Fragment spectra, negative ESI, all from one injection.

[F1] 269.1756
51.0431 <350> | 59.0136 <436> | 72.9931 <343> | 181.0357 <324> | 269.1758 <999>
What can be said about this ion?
Fragment formulas: 72.9931 C2HO3-, 59.0136 C2H3O2-. Composition C15H25O4-; not identified further. Retention time: 7.1 min. CE 30.

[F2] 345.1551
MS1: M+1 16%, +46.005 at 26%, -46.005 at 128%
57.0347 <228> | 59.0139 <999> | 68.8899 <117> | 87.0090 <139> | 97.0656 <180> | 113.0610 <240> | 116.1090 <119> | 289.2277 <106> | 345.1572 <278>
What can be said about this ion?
Fragment formulas: 113.0610 C6H9O2-, 59.0139 C2H3O2-, 57.0347 C3H5O-. Composition C16H25O8-; not identified further. Retention time: 7.1 min. CE 30.

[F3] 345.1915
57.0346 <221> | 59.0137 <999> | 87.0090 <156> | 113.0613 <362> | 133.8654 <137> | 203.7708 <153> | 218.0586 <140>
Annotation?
Main product ions: 113.0613 C6H9O2-, 59.0137 C2H3O2-, 57.0346 C3H5O-. Composition C17H29O7-; not identified further. Retention time: 7.0 min. CE 30.

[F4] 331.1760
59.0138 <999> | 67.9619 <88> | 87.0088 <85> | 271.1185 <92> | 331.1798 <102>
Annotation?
Fragment formulas: 271.1185 C13H19O6-, 59.0138 C2H3O2-. Composition C16H27O7-; not identified further. Retention time: 7.1 min. CE 30.

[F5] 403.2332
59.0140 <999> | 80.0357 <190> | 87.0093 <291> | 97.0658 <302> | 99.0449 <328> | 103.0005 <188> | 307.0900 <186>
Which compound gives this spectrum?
Fragment formulas: 99.0449 C5H7O2-, 97.0658 C6H9O-, 87.0093 C3H3O3-, 59.0140 C2H3O2-. Composition C20H35O8-; not identified further. Retention time: 7.0 min. CE 30.

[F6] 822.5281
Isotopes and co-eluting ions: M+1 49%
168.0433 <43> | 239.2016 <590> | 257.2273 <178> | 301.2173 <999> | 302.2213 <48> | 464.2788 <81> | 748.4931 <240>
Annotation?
Peaks explained: 748.4931 C42H71NO8P-, 301.2173 C20H29O2-, 257.2273 C19H29-, 239.2016 C15H27O2-. Head-group and chain ions give phosphatidylcholine: PC 15:1_20:5, C43H74NO8P, [M+CH3COO]-. Retention time: 7.0 min. CE 30.

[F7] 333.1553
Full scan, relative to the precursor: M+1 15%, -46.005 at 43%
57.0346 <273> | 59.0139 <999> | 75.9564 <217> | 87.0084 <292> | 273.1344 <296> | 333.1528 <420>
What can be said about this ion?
Fragment formulas: 273.1344 C13H21O6-, 87.0084 C3H3O3-, 59.0139 C2H3O2-, 57.0346 C3H5O-. Composition C15H25O8-; not identified further. Retention time: 7.0 min. CE 30.

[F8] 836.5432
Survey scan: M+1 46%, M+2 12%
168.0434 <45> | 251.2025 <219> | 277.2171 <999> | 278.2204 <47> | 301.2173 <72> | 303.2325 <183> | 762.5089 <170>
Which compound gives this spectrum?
Assigned ions: 762.5089 C43H73NO8P-, 303.2325 C20H31O2-, 277.2171 C18H29O2-, 251.2025 C16H27O2-. phosphatidylcholine; PC 18:3_18:3; C44H76NO8P; [M+CH3COO]-. Chain lengths come from the fragments; sn-positions and double-bond positions are open. Retention time: 7.1 min. CE 30.

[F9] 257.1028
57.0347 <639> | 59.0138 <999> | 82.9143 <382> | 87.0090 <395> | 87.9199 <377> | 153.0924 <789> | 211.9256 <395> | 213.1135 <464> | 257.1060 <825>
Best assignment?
Composition C12H17O6-; not identified further. Retention time: 7.1 min. CE 30.

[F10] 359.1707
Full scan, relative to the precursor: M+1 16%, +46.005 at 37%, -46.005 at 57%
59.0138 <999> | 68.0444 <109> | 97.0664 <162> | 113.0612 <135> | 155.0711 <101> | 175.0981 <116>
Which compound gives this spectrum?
Main product ions: 113.0612 C6H9O2-, 97.0664 C6H9O-, 59.0138 C2H3O2-. Composition C17H27O8-; not identified further. Retention time: 7.0 min. CE 30.

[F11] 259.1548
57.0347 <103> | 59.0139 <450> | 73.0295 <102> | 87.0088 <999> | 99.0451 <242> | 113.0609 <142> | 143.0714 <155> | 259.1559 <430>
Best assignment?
Fragment formulas: 143.0714 C7H11O3-, 113.0609 C6H9O2-, 99.0451 C5H7O2-, 87.0088 C3H3O3-, 59.0139 C2H3O2-, 57.0347 C3H5O-. Composition C13H23O5-; not identified further. Retention time: 7.1 min. CE 30.

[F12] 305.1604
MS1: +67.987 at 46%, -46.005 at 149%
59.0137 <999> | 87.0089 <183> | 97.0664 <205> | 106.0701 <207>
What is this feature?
Peaks explained: 97.0664 C6H9O-, 87.0089 C3H3O3-, 59.0137 C2H3O2-. Composition C14H25O7-; not identified further. Retention time: 7.0 min. CE 30.

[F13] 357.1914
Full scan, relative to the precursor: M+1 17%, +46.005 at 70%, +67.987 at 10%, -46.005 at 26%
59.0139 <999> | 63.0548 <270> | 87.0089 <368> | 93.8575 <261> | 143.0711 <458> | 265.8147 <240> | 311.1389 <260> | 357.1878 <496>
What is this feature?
Fragments: 143.0711 C7H11O3-, 87.0089 C3H3O3-, 59.0139 C2H3O2-. Composition C18H29O7-; not identified further. Retention time: 7.0 min. CE 30.

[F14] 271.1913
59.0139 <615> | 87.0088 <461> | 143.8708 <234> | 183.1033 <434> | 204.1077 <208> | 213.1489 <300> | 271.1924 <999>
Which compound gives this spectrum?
Assigned ions: 213.1489 C12H21O3-, 183.1033 C10H15O3-, 87.0088 C3H3O3-, 59.0139 C2H3O2-. Composition C15H27O4-; not identified further. Retention time: 7.1 min. CE 30.

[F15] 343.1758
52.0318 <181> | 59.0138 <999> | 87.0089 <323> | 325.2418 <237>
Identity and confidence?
Assigned ions: 87.0089 C3H3O3-, 59.0138 C2H3O2-. Composition C17H27O7-; not identified further. Retention time: 7.0 min. CE 30.

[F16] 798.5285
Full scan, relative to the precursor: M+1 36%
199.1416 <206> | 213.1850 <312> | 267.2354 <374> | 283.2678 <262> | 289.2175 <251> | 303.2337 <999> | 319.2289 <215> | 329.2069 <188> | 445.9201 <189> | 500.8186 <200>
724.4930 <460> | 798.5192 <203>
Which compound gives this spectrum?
[M+CH3COO]- of PC 13:0_20:4, C41H74NO8P (rule-based lipid annotation). Double-bond positions are not determined. Retention time: 7.0 min. CE 30.

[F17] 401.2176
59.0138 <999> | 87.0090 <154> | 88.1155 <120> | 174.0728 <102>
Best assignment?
Main product ions: 87.0090 C3H3O3-, 59.0138 C2H3O2-. Composition C20H33O8-; not identified further. Retention time: 7.1 min. CE 30.

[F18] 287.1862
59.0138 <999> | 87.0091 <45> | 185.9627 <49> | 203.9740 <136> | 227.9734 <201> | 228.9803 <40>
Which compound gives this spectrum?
Composition C15H27O5-; not identified further. Another ion of the same compound would help confirm this. Retention time: 7.0 min. CE 30.

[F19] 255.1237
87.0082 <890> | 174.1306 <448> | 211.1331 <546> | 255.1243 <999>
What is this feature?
Assigned ions: 211.1331 C12H19O3-, 87.0082 C3H3O3-. Composition C13H19O5-; not identified further. Retention time: 7.1 min. CE 30.

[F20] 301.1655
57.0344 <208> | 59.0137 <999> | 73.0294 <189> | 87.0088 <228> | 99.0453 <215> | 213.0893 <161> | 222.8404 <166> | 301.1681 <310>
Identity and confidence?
Fragments: 99.0453 C5H7O2-, 87.0088 C3H3O3-, 59.0137 C2H3O2-. Composition C15H25O6-; not identified further. Retention time: 7.0 min. CE 30.

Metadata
Organism: Caenorhabditis elegans
Instrument: Thermo Orbitrap ID-X Tribrid
Sample metadata: time: day 1 adult; method: negative mode lipidomics, C18; genotype: wild type; medium: NGM plates with OP50, 51 mM NaCl; material: whole worms (day 1 adults); sample source: C.Elegans tissue
Dataset: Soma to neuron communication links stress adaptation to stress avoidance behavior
